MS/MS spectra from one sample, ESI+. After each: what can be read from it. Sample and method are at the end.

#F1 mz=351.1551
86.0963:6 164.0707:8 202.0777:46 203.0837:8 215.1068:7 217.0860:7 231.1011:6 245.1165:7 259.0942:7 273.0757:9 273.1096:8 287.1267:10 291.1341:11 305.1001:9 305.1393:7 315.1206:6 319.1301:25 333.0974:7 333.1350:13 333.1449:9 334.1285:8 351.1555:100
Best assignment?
The ion is C17H23N2O6+. Estimated probability 0.99. Retention 230 s.
Assigned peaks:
  m/z 351.1555 C17H23N2O6+ precursor
  m/z 334.1285 C17H20NO6+ loss of NH3
  m/z 333.1449 C17H21N2O5+ loss of H2O
  m/z 291.1341 C15H19N2O4+ loss of C2H4O2
  m/z 273.0757 C15H13O5+ loss of C2H10N2O
  m/z 245.1165 C15H17O3+
  m/z 231.1011 C14H15O3+
  m/z 217.0860 C13H13O3+
  m/z 215.1068 C14H15O2+
  m/z 164.0707 C9H10NO2+
  m/z 86.0963 C5H12N+

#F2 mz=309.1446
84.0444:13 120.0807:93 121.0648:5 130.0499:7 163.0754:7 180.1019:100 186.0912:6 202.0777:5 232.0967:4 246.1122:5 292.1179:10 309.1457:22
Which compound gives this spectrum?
C15H21N2O5+; most likely C15H20N2O5 as [M+H]+. No structure assigned. Likely class: Carboxylic acids and derivatives. Estimated probability 1.00. Retention 232 s.
Ranked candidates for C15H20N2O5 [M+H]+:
  COC(=O)C(Cc1ccccc1)NC(=O)CCC(N)C(=O)O (in silico), p=0.23
  something else, p=0.77
Assigned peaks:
  m/z 309.1457 C15H21N2O5+ precursor
  m/z 292.1179 C15H18NO5+ loss of NH3
  m/z 246.1122 C14H16NO3+ loss of CH5NO2
  m/z 186.0912 C12H12NO+
  m/z 180.1019 C10H14NO2+
  m/z 163.0754 C10H11O2+
  m/z 130.0499 C5H8NO3+
  m/z 121.0648 C8H9O+
  m/z 120.0807 C8H10N+
  m/z 84.0444 C4H6NO+

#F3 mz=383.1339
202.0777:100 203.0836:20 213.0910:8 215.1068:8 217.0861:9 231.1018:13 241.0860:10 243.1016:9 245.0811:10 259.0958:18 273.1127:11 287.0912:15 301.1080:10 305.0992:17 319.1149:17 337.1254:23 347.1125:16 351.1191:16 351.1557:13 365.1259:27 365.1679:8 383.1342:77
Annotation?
C18H23O9+; most likely C18H22O9 as [M+H]+. No structure assigned. Estimated probability 0.93. Retention 233 s.
Assigned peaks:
  m/z 383.1342 C18H23O9+ precursor
  m/z 347.1125 C18H19O7+ loss of 2 H2O
  m/z 287.0912 C16H15O5+ loss of C2H8O4
  m/z 273.1127 C16H17O4+
  m/z 259.0958 C15H15O4+
  m/z 245.0811 C14H13O4+
  m/z 243.1016 C15H15O3+
  m/z 241.0860 C15H13O3+
  m/z 231.1018 C14H15O3+
  m/z 217.0861 C13H13O3+
  m/z 215.1068 C14H15O2+
  m/z 213.0910 C14H13O2+

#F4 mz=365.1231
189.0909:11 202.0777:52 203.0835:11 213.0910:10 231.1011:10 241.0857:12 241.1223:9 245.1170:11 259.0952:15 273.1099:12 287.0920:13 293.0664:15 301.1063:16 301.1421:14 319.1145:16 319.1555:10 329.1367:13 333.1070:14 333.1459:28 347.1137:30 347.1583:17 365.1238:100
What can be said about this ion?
The ion is C18H21O8+. Estimated probability 0.99. Retention 236 s.
Assigned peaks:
  m/z 365.1238 C18H21O8+ precursor
  m/z 301.1063 C17H17O5+ loss of CH2O2 + H2O
  m/z 293.0664 C14H13O7+ loss of C4H8O
  m/z 287.0920 C16H15O5+ loss of C2H6O3
  m/z 245.1170 C15H17O3+
  m/z 241.1223 C16H17O2+
  m/z 241.0857 C15H13O3+
  m/z 231.1011 C14H15O3+
  m/z 213.0910 C14H13O2+
  m/z 189.0909 C12H13O2+

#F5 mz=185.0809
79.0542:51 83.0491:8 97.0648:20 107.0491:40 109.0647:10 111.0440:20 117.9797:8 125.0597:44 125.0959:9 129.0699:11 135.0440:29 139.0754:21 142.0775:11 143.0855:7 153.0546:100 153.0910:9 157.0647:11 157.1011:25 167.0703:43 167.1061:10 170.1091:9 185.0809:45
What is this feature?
The ion is C9H13O4+. Estimated probability 0.99. Retention 238 s.
Assigned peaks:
  m/z 185.0809 C9H13O4+ precursor
  m/z 167.0703 C9H11O3+ loss of H2O
  m/z 153.0546 C8H9O3+ loss of CH4O
  m/z 139.0754 C8H11O2+ loss of CH2O2
  m/z 135.0440 C8H7O2+ loss of CH6O2
  m/z 125.0597 C7H9O2+ loss of C2H4O2
  m/z 111.0440 C6H7O2+ loss of C3H6O2
  m/z 109.0647 C7H9O+ loss of C2H4O3
  m/z 107.0491 C7H7O+ loss of C2H6O3
  m/z 97.0648 C6H9O+ loss of C3H4O3
  m/z 83.0491 C5H7O+
  m/z 79.0542 C6H7+

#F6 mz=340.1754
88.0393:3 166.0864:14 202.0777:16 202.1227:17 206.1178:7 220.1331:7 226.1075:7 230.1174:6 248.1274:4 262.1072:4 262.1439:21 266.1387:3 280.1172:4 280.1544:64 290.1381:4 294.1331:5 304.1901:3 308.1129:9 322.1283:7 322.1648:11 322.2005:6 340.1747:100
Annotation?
C17H26NO6+; most likely C17H25NO6 as [M+H]+. No structure assigned. Estimated probability 0.86. Retention 243 s.
Assigned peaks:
  m/z 340.1747 C17H26NO6+ precursor
  m/z 322.1648 C17H24NO5+ loss of H2O
  m/z 294.1331 C15H20NO5+ loss of C2H6O
  m/z 290.1381 C16H20NO4+ loss of CH6O2
  m/z 280.1544 C15H22NO4+ loss of C2H4O2
  m/z 280.1172 C14H18NO5+ loss of C3H8O
  m/z 266.1387 C14H20NO4+ loss of C3H6O2
  m/z 262.1439 C15H20NO3+ loss of C2H6O3
  m/z 262.1072 C14H16NO4+ loss of C3H10O2
  m/z 248.1274 C14H18NO3+ loss of C3H8O3
  m/z 230.1174 C14H16NO2+
  m/z 226.1075 C11H16NO4+
  m/z 220.1331 C13H18NO2+
  m/z 206.1178 C12H16NO2+
  m/z 202.1227 C13H16NO+
  m/z 166.0864 C9H12NO2+
  m/z 88.0393 C3H6NO2+

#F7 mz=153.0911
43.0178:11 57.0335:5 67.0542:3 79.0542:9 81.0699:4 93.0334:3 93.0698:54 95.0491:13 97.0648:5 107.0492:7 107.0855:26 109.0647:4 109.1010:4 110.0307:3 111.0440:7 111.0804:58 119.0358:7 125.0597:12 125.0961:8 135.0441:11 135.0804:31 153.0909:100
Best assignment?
The ion is C9H13O2+. Estimated probability 1.00. Retention 244 s.
Assigned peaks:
  m/z 153.0909 C9H13O2+ precursor
  m/z 135.0804 C9H11O+ loss of H2O
  m/z 125.0961 C8H13O+ loss of CO
  m/z 125.0597 C7H9O2+ loss of C2H4
  m/z 111.0804 C7H11O+ loss of C2H2O
  m/z 111.0440 C6H7O2+ loss of C3H6
  m/z 109.1010 C8H13+ loss of CO2
  m/z 109.0647 C7H9O+ loss of C2H4O
  m/z 107.0855 C8H11+ loss of CH2O2
  m/z 107.0492 C7H7O+ loss of C2H6O
  m/z 97.0648 C6H9O+ loss of C3H4O
  m/z 95.0491 C6H7O+ loss of C3H6O
  m/z 93.0698 C7H9+ loss of C2H4O2
  m/z 93.0334 C6H5O+ loss of C3H8O
  m/z 81.0699 C6H9+ loss of C3H4O2
  m/z 79.0542 C6H7+ loss of C3H6O2
  m/z 67.0542 C5H7+ loss of C4H6O2
  m/z 57.0335 C3H5O+ loss of C6H8O
  m/z 43.0178 C2H3O+

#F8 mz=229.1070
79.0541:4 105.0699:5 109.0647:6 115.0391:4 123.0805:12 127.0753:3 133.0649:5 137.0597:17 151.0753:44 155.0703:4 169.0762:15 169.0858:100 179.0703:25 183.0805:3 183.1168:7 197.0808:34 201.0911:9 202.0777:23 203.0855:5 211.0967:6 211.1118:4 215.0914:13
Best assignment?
C11H17O5+; most likely C11H16O5 as [M+H]+. No structure assigned. Estimated probability 0.96. Retention 245 s.
Assigned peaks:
  m/z 215.0914 C10H15O5+ loss of CH2
  m/z 211.0967 C11H15O4+ loss of H2O
  m/z 197.0808 C10H13O4+ loss of CH4O
  m/z 179.0703 C10H11O3+ loss of CH6O2
  m/z 169.0858 C9H13O3+ loss of C2H4O2
  m/z 155.0703 C8H11O3+ loss of C3H6O2
  m/z 151.0753 C9H11O2+ loss of C2H6O3
  m/z 137.0597 C8H9O2+ loss of C3H8O3
  m/z 133.0649 C9H9O+ loss of C2H8O4
  m/z 123.0805 C8H11O+
  m/z 109.0647 C7H9O+
  m/z 105.0699 C8H9+
  m/z 79.0541 C6H7+

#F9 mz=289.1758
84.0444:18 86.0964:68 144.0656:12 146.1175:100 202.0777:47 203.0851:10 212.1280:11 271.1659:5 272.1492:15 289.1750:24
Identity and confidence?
C13H25N2O5+; most likely C13H24N2O5 as [M+H]+. No structure assigned. Estimated probability 0.95. Retention 246 s.
Assigned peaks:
  m/z 289.1750 C13H25N2O5+ precursor
  m/z 272.1492 C13H22NO5+ loss of NH3
  m/z 271.1659 C13H23N2O4+ loss of H2O
  m/z 212.1280 C11H18NO3+ loss of C2H7NO2
  m/z 146.1175 C7H16NO2+
  m/z 144.0656 C6H10NO3+
  m/z 86.0964 C5H12N+
  m/z 84.0444 C4H6NO+

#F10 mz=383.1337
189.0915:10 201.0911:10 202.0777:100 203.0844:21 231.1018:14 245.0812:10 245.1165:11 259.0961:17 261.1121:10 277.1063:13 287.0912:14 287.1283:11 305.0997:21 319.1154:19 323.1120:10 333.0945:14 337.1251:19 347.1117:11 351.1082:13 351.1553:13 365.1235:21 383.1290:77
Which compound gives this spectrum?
Not annotated. Retention 246 s.

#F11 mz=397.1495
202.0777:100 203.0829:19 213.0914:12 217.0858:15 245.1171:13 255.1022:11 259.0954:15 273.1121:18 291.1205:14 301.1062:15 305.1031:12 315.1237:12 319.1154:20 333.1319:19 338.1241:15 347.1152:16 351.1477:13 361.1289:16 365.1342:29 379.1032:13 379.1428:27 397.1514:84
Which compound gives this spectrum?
C19H25O9+; most likely C19H24O9 as [M+H]+. No structure assigned. Estimated probability 0.93. Retention 248 s.
Assigned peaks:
  m/z 397.1514 C19H25O9+ precursor
  m/z 361.1289 C19H21O7+ loss of 2 H2O
  m/z 301.1062 C17H17O5+ loss of C2H8O4
  m/z 273.1121 C16H17O4+
  m/z 255.1022 C16H15O3+
  m/z 245.1171 C15H17O3+
  m/z 217.0858 C13H13O3+
  m/z 213.0914 C14H13O2+

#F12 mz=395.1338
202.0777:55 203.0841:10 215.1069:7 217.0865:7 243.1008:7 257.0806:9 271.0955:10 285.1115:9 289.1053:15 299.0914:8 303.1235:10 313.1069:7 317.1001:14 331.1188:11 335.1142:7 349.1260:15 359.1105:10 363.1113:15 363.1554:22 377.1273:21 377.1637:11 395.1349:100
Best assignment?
The ion is C19H23O9+. Another ion of the same compound would help confirm this. Estimated probability 0.90. Retention 248 s.
Assigned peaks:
  m/z 395.1349 C19H23O9+ precursor
  m/z 313.1069 C18H17O5+ loss of CH6O4
  m/z 303.1235 C17H19O5+ loss of C2H4O4
  m/z 299.0914 C17H15O5+ loss of C2H8O4
  m/z 285.1115 C17H17O4+
  m/z 271.0955 C16H15O4+
  m/z 257.0806 C15H13O4+
  m/z 243.1008 C15H15O3+
  m/z 217.0865 C13H13O3+
  m/z 215.1069 C14H15O2+

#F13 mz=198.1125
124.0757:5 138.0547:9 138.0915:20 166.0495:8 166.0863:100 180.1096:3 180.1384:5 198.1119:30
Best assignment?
C10H16NO3+; most likely C10H15NO3 as [M+H]+. No structure assigned. Estimated probability 0.90. Retention 251 s.
Assigned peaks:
  m/z 198.1119 C10H16NO3+ precursor
  m/z 166.0863 C9H12NO2+ loss of CH4O
  m/z 138.0915 C8H12NO+ loss of C2H4O2
  m/z 138.0547 C7H8NO2+ loss of C3H8O
  m/z 124.0757 C7H10NO+ loss of C3H6O2

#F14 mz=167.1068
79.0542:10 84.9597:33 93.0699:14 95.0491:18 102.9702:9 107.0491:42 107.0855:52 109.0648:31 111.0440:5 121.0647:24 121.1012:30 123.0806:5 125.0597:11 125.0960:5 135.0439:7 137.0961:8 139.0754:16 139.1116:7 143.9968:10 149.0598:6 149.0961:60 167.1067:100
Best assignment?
The ion is C10H15O2+. Estimated probability 1.00. Retention 252 s.
Assigned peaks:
  m/z 167.1067 C10H15O2+ precursor
  m/z 149.0961 C10H13O+ loss of H2O
  m/z 139.1116 C9H15O+ loss of CO
  m/z 139.0754 C8H11O2+ loss of C2H4
  m/z 137.0961 C9H13O+ loss of CH2O
  m/z 125.0960 C8H13O+ loss of C2H2O
  m/z 125.0597 C7H9O2+ loss of C3H6
  m/z 123.0806 C8H11O+ loss of C2H4O
  m/z 121.1012 C9H13+ loss of CH2O2
  m/z 121.0647 C8H9O+ loss of C2H6O
  m/z 111.0440 C6H7O2+ loss of C4H8
  m/z 109.0648 C7H9O+ loss of C3H6O
  m/z 107.0855 C8H11+ loss of C2H4O2
  m/z 107.0491 C7H7O+ loss of C3H8O
  m/z 95.0491 C6H7O+ loss of C4H8O
  m/z 93.0699 C7H9+ loss of C3H6O2
  m/z 79.0542 C6H7+ loss of C4H8O2

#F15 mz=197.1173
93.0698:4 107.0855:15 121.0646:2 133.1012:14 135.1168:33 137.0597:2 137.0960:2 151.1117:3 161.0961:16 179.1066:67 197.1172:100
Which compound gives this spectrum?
C11H16O3, seen as [M+H]+. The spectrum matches Loliolide, CC1(C)CC(O)CC2(C)OC(=O)C=C12 (MSI level 2). Retention 253 s.
Assigned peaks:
  m/z 197.1172 C11H17O3+ precursor
  m/z 179.1066 C11H15O2+ loss of H2O
  m/z 161.0961 C11H13O+ loss of 2 H2O
  m/z 151.1117 C10H15O+ loss of CH2O2
  m/z 137.0960 C9H13O+ loss of C2H4O2
  m/z 137.0597 C8H9O2+ loss of C3H8O
  m/z 135.1168 C10H15+ loss of CH2O3
  m/z 133.1012 C10H13+ loss of CH2O2 + H2O
  m/z 121.0646 C8H9O+ loss of C3H8O2
  m/z 107.0855 C8H11+ loss of C3H6O3
  m/z 93.0698 C7H9+

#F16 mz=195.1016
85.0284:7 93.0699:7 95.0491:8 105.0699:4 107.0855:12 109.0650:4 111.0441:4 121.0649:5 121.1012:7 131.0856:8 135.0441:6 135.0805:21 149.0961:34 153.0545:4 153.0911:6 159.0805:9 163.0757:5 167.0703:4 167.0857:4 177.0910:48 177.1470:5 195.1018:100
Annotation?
The ion is C11H15O3+. Estimated probability 1.00. Retention 253 s.
Assigned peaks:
  m/z 195.1018 C11H15O3+ precursor
  m/z 177.0910 C11H13O2+ loss of H2O
  m/z 167.0703 C9H11O3+ loss of C2H4
  m/z 163.0757 C10H11O2+ loss of CH4O
  m/z 159.0805 C11H11O+ loss of 2 H2O
  m/z 153.0911 C9H13O2+ loss of C2H2O
  m/z 153.0545 C8H9O3+ loss of C3H6
  m/z 149.0961 C10H13O+ loss of CH2O2
  m/z 135.0805 C9H11O+ loss of C2H4O2
  m/z 135.0441 C8H7O2+ loss of C3H8O
  m/z 131.0856 C10H11+ loss of CH2O2 + H2O
  m/z 121.1012 C9H13+ loss of C2H2O3
  m/z 121.0649 C8H9O+ loss of C3H6O2
  m/z 111.0441 C6H7O2+ loss of C5H8O
  m/z 109.0650 C7H9O+ loss of C4H6O2
  m/z 107.0855 C8H11+ loss of C3H4O3
  m/z 105.0699 C8H9+ loss of C3H6O3
  m/z 95.0491 C6H7O+
  m/z 93.0699 C7H9+
  m/z 85.0284 C4H5O2+

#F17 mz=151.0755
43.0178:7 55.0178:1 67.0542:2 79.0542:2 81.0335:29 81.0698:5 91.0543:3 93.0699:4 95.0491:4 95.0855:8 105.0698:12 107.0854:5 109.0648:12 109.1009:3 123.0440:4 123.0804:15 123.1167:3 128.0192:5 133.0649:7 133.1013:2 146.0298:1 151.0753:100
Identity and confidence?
The ion is C9H11O2+. Estimated probability 1.00. Retention 256 s.
Assigned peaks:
  m/z 151.0753 C9H11O2+ precursor
  m/z 133.0649 C9H9O+ loss of H2O
  m/z 123.0804 C8H11O+ loss of CO
  m/z 123.0440 C7H7O2+ loss of C2H4
  m/z 109.0648 C7H9O+ loss of C2H2O
  m/z 107.0854 C8H11+ loss of CO2
  m/z 105.0698 C8H9+ loss of CH2O2
  m/z 95.0855 C7H11+ loss of C2O2
  m/z 95.0491 C6H7O+ loss of C3H4O
  m/z 93.0699 C7H9+ loss of C2H2O2
  m/z 91.0543 C7H7+ loss of C2H4O2
  m/z 81.0698 C6H9+ loss of C3H2O2
  m/z 81.0335 C5H5O+ loss of C4H6O
  m/z 79.0542 C6H7+ loss of C3H4O2
  m/z 67.0542 C5H7+ loss of C4H4O2
  m/z 55.0178 C3H3O+ loss of C6H8O
  m/z 43.0178 C2H3O+

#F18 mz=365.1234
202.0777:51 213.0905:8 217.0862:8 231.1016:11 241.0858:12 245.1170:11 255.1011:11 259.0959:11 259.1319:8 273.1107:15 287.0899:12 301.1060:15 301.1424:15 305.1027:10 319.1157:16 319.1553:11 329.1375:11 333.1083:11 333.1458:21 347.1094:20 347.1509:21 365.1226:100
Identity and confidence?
The ion is C18H21O8+. Estimated probability 0.99. Retention 257 s.
Assigned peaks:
  m/z 365.1226 C18H21O8+ precursor
  m/z 305.1027 C16H17O6+ loss of C2H4O2
  m/z 259.1319 C16H19O3+
  m/z 259.0959 C15H15O4+
  m/z 255.1011 C16H15O3+
  m/z 245.1170 C15H17O3+
  m/z 241.0858 C15H13O3+
  m/z 231.1016 C14H15O3+
  m/z 217.0862 C13H13O3+
  m/z 213.0905 C14H13O2+

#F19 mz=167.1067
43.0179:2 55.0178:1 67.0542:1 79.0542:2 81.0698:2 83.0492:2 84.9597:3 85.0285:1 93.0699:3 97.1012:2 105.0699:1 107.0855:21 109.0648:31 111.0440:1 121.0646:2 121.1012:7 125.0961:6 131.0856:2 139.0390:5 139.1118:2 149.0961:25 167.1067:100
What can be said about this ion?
The ion is C10H15O2+. Estimated probability 1.00. Retention 258 s.
Assigned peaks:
  m/z 167.1067 C10H15O2+ precursor
  m/z 149.0961 C10H13O+ loss of H2O
  m/z 139.1118 C9H15O+ loss of CO
  m/z 131.0856 C10H11+ loss of 2 H2O
  m/z 125.0961 C8H13O+ loss of C2H2O
  m/z 121.1012 C9H13+ loss of CH2O2
  m/z 121.0646 C8H9O+ loss of C2H6O
  m/z 111.0440 C6H7O2+ loss of C4H8
  m/z 109.0648 C7H9O+ loss of C3H6O
  m/z 107.0855 C8H11+ loss of C2H4O2
  m/z 105.0699 C8H9+ loss of C2H6O2
  m/z 97.1012 C7H13+ loss of C3H2O2
  m/z 93.0699 C7H9+ loss of C3H6O2
  m/z 83.0492 C5H7O+ loss of C5H8O
  m/z 81.0698 C6H9+ loss of C4H6O2
  m/z 79.0542 C6H7+ loss of C4H8O2
  m/z 43.0179 C2H3O+

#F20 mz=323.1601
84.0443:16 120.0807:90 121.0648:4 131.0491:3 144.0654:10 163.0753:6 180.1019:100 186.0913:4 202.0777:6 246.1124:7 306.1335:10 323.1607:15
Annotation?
The ion is C16H23N2O5+. Estimated probability 1.00. Retention 258 s.
Assigned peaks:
  m/z 323.1607 C16H23N2O5+ precursor
  m/z 306.1335 C16H20NO5+ loss of NH3
  m/z 246.1124 C14H16NO3+ loss of C2H7NO2
  m/z 180.1019 C10H14NO2+
  m/z 163.0753 C10H11O2+
  m/z 144.0654 C6H10NO3+
  m/z 121.0648 C8H9O+
  m/z 120.0807 C8H10N+
  m/z 84.0443 C4H6NO+

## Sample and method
Listed for the study as a whole: Synechococcus, environmental samples
Instrument: Orbitrap Exploris 480
Preparation in this study: Seawater DOM extracted by PPL SPE, mixed with Synechococcus methanol extract, redissolved in 50% methanol. Hypersil Gold C18 column, water/acetonitrile with 0.1% formic acid gradient, Orbitrap Exploris 480, HESI positive mode, MS2 DDA.
Material: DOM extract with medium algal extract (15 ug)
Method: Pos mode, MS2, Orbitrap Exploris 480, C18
Project: DOM Interlab Ring Trial LCMS - Lab 26
